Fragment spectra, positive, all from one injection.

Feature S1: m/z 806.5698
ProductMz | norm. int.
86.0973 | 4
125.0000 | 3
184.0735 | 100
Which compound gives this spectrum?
[M+H]+ of PC 38:6, C46H80NO8P. Confidence 0.96. Retention time: 7.5 min. Collision energy 25.
Peak formulas, by exact mass: m/z 184.0735 C5H15NO4P+

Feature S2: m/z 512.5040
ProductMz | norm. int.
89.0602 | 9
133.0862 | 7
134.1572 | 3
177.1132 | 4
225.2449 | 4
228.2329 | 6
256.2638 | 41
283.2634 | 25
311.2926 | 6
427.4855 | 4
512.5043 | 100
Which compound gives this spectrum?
The ion is C32H66NO3+. Confidence 0.99. Retention time: 7.5 min. Collision energy 25.
Peak formulas, by exact mass: m/z 228.2329 C14H30NO+; m/z 256.2638 C16H34NO+; m/z 512.5043 C32H66NO3+ precursor

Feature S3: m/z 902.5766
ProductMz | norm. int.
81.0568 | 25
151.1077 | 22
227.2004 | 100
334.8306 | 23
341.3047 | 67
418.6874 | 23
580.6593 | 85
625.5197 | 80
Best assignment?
Fragments are those of a phosphatidylinositol. Mass fits PI 38:5, C47H81O13P, as [M+NH4]+. Retention time: 7.5 min. Collision energy 25.
Peak formulas, by exact mass: m/z 625.5197 C34H74O7P+

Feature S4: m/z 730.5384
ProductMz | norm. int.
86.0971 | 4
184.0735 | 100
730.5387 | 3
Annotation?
The ion is C40H77NO8P+. Likely class: Glycerophospholipids. Confidence 1.00. Retention time: 7.5 min. Collision energy 25.
Peak formulas, by exact mass: m/z 184.0735 C5H15NO4P+; m/z 730.5387 C40H77NO8P+ precursor

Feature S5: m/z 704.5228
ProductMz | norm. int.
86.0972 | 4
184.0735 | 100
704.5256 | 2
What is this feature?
C38H75NO8P+; most likely C38H74NO8P as [M+H]+. No structure assigned. Likely class: Glycerophospholipids. Confidence 0.96. Retention time: 7.5 min. Collision energy 25.
Peak formulas, by exact mass: m/z 184.0735 C5H15NO4P+; m/z 704.5256 C38H75NO8P+ precursor

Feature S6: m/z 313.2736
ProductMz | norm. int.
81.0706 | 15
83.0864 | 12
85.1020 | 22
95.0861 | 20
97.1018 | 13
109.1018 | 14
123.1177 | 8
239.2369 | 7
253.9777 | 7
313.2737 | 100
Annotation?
The ion is C19H37O3+. Likely class: Glycerolipids. May be an in-source fragment. Confidence 1.00. Retention time: 7.5 min. Collision energy 25.
Peak formulas, by exact mass: m/z 81.0706 C6H9+; m/z 83.0864 C6H11+; m/z 85.1020 C6H13+; m/z 95.0861 C7H11+; m/z 97.1018 C7H13+; m/z 109.1018 C8H13+; m/z 123.1177 C9H15+ loss of C10H22O3; m/z 313.2737 C19H37O3+ precursor

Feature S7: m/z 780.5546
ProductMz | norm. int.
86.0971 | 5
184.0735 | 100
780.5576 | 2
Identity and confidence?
C44H79NO8P+; most likely C44H78NO8P as [M+H]+. No structure assigned. Likely class: Glycerophospholipids. Confidence 1.00. Retention time: 7.5 min. Collision energy 25.
Peak formulas, by exact mass: m/z 86.0971 C5H12N+; m/z 184.0735 C5H15NO4P+; m/z 780.5576 C44H79NO8P+ precursor

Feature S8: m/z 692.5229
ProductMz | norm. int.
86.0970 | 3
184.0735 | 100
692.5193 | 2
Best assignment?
[M+H]+ of PC 29:0, C37H74NO8P. Confidence 0.97. Retention time: 7.5 min. Collision energy 25.
Peak formulas, by exact mass: m/z 184.0735 C5H15NO4P+; m/z 692.5193 C37H75NO8P+ precursor

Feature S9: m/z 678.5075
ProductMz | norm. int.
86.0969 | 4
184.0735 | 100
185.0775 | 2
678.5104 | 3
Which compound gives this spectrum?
Level 3: PC 28:0 | C36H72NO8P | [M+H]+. Retention time: 7.6 min. Collision energy 25.
Peak formulas, by exact mass: m/z 184.0735 C5H15NO4P+; m/z 678.5104 C36H73NO8P+ precursor

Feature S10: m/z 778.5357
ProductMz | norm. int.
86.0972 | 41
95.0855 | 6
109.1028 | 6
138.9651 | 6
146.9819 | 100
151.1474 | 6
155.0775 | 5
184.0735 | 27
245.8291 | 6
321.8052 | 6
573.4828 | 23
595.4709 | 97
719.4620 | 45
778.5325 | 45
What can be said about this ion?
C42H78NNaO8P+; most likely C42H78NO8P as [M+Na]+. No structure assigned. Likely class: Glycerophospholipids. Confidence 0.95. Retention time: 7.6 min. Collision energy 25.
Peak formulas, by exact mass: m/z 86.0972 C5H12N+; m/z 95.0855 C7H11+; m/z 138.9651 C3NaO5+; m/z 146.9819 C2H5NaO4P+; m/z 778.5325 C42H78NNaO8P+ precursor

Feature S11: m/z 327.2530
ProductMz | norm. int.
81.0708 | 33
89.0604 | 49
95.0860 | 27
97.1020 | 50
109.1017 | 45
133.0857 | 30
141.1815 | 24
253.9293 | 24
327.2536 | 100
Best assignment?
The ion is C19H35O4+. Confidence 1.00. Retention time: 7.6 min. Collision energy 25.
Peak formulas, by exact mass: m/z 81.0708 C6H9+; m/z 95.0860 C7H11+; m/z 97.1020 C7H13+; m/z 109.1017 C8H13+; m/z 327.2536 C19H35O4+ precursor

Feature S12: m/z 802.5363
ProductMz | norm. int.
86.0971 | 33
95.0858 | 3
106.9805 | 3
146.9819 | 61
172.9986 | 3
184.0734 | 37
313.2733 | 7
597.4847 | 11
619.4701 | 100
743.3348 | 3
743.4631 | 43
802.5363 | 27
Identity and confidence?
C44H78NNaO8P+; most likely C44H78NO8P as [M+Na]+. No structure assigned. Likely class: Glycerophospholipids. Confidence 0.96. Retention time: 7.6 min. Collision energy 25.
Peak formulas, by exact mass: m/z 86.0971 C5H12N+; m/z 146.9819 C2H5NaO4P+; m/z 619.4701 C32H69NaO7P+ loss of C12H9NO; m/z 802.5363 C44H78NNaO8P+ precursor

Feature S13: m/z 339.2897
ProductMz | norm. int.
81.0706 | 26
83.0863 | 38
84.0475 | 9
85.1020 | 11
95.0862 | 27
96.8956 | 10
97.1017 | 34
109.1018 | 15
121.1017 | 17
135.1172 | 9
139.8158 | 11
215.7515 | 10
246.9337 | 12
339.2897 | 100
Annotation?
The ion is C21H39O3+. Likely class: Glycerolipids. May be an in-source fragment. Confidence 1.00. Retention time: 7.6 min. Collision energy 25.
Peak formulas, by exact mass: m/z 81.0706 C6H9+; m/z 83.0863 C6H11+; m/z 85.1020 C6H13+; m/z 95.0862 C7H11+; m/z 97.1017 C7H13+; m/z 109.1018 C8H13+; m/z 121.1017 C9H13+; m/z 135.1172 C10H15+; m/z 339.2897 C21H39O3+ precursor

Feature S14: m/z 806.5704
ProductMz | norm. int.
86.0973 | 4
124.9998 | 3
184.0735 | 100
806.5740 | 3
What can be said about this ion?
[M+H]+ of PC 38:6, C46H80NO8P. Confidence 0.97. Retention time: 7.6 min. Collision energy 25.
Peak formulas, by exact mass: m/z 86.0973 C5H12N+; m/z 184.0735 C5H15NO4P+; m/z 806.5740 C46H81NO8P+ precursor

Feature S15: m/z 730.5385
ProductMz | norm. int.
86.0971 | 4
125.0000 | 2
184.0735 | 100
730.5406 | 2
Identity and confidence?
The ion is C40H77NO8P+. Likely class: Glycerophospholipids. Confidence 1.00. Retention time: 7.6 min. Collision energy 25.
Peak formulas, by exact mass: m/z 86.0971 C5H12N+; m/z 184.0735 C5H15NO4P+; m/z 730.5406 C40H77NO8P+ precursor

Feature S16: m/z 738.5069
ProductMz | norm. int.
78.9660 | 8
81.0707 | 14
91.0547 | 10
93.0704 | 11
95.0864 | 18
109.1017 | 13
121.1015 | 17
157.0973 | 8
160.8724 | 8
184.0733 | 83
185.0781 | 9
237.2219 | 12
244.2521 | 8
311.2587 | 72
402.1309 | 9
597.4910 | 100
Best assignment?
The ion is C41H73NO8P+. Likely class: Glycerophospholipids. Confidence 0.99. Retention time: 7.6 min. Collision energy 25.
Peak formulas, by exact mass: m/z 81.0707 C6H9+; m/z 91.0547 C7H7+; m/z 93.0704 C7H9+; m/z 95.0864 C7H11+; m/z 109.1017 C8H13+; m/z 121.1015 C9H13+; m/z 184.0733 C5H15NO4P+; m/z 237.2219 C16H29O+; m/z 311.2587 C19H35O3+; m/z 597.4910 C39H65O4+ loss of C2H8NO4P

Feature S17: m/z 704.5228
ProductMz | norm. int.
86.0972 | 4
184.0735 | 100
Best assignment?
C38H75NO8P+; most likely C38H74NO8P as [M+H]+. No structure assigned. Likely class: Glycerophospholipids. Confidence 0.96. Retention time: 7.6 min. Collision energy 25.
Peak formulas, by exact mass: m/z 86.0972 C5H12N+; m/z 184.0735 C5H15NO4P+

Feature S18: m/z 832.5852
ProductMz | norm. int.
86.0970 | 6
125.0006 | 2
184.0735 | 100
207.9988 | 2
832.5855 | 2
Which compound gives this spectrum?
phosphatidylcholine; PC 40:7; C48H82NO8P; [M+H]+. Retention time: 7.7 min. Collision energy 25.
Peak formulas, by exact mass: m/z 86.0970 C5H12N+; m/z 184.0735 C5H15NO4P+; m/z 832.5855 C48H83NO8P+ precursor

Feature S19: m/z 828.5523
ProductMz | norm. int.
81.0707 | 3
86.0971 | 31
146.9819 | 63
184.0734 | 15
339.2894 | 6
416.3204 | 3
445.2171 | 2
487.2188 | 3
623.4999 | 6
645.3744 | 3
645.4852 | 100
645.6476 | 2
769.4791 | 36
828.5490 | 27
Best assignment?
C46H80NNaO8P+; most likely C46H80NO8P as [M+Na]+. No structure assigned. Likely class: Glycerophospholipids. Confidence 0.95. Retention time: 7.7 min. Collision energy 25.
Peak formulas, by exact mass: m/z 86.0971 C5H12N+; m/z 146.9819 C2H5NaO4P+; m/z 339.2894 C19H40NaO3+; m/z 645.4852 C34H71NaO7P+ loss of C12H9NO; m/z 828.5490 C46H80NNaO8P+ precursor

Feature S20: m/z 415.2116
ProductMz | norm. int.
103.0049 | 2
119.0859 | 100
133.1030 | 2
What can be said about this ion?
The ion is C24H31O6+. Confidence 0.92. Retention time: 7.7 min. Collision energy 25.
Peak formulas, by exact mass: m/z 119.0859 C9H11+
Ranked candidates: Schizandrin, COc1cc2c(c(OC)c1OC)-c1c(cc(OC)c(OC)c1OC)CC(C)(O)C(C)C2 as [M+H-H2O]+ 30%; Dimethyldibenzylidene sorbitol, Cc1ccc(C2OC3COC(c4ccc(C)c(C)c4)OC3C(C(O)CO)O2)cc1C as [M+H]+ 4%; none of these 66%

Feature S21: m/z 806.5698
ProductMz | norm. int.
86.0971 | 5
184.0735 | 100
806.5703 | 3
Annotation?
[M+H]+ of PC 38:6, C46H80NO8P. Confidence 0.97. Retention time: 7.7 min. Collision energy 25.
Peak formulas, by exact mass: m/z 86.0971 C5H12N+; m/z 184.0735 C5H15NO4P+; m/z 806.5703 C46H81NO8P+ precursor

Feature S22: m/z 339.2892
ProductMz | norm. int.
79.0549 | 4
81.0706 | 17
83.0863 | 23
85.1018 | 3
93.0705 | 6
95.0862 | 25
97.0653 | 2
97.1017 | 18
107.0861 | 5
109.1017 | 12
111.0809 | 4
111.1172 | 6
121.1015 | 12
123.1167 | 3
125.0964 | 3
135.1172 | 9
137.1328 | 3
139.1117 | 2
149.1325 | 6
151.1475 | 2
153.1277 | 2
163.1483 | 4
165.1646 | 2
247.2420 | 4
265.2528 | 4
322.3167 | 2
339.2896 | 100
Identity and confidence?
The ion is C21H39O3+. Likely class: Glycerolipids. May be an in-source fragment. Confidence 1.00. Retention time: 7.7 min. Collision energy 25.
Peak formulas, by exact mass: m/z 79.0549 C6H7+; m/z 81.0706 C6H9+; m/z 83.0863 C6H11+; m/z 85.1018 C6H13+; m/z 93.0705 C7H9+; m/z 95.0862 C7H11+; m/z 97.0653 C6H9O+; m/z 97.1017 C7H13+; m/z 107.0861 C8H11+; m/z 109.1017 C8H13+; m/z 111.0809 C7H11O+; m/z 111.1172 C8H15+; m/z 121.1015 C9H13+; m/z 123.1167 C9H15+; m/z 125.0964 C8H13O+; m/z 135.1172 C10H15+; m/z 137.1328 C10H17+; m/z 139.1117 C9H15O+; m/z 149.1325 C11H17+ loss of C10H22O3; m/z 153.1277 C10H17O+ loss of C11H22O2; m/z 163.1483 C12H19+ loss of C9H20O3; m/z 165.1646 C12H21+ loss of C9H18O3; m/z 339.2896 C21H39O3+ precursor

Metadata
Sample origin: Homo sapiens
Instrument: Thermo Q Exactive Orbitrap
This injection: genotype: STBD1 knockdown (shSTBD1); strain: RCC4; material: renal cancer cells; extract: methanol-chloroform lipid extraction; medium: DMEM with 10% fetal bovine serum; method: positive ion mode
Dataset: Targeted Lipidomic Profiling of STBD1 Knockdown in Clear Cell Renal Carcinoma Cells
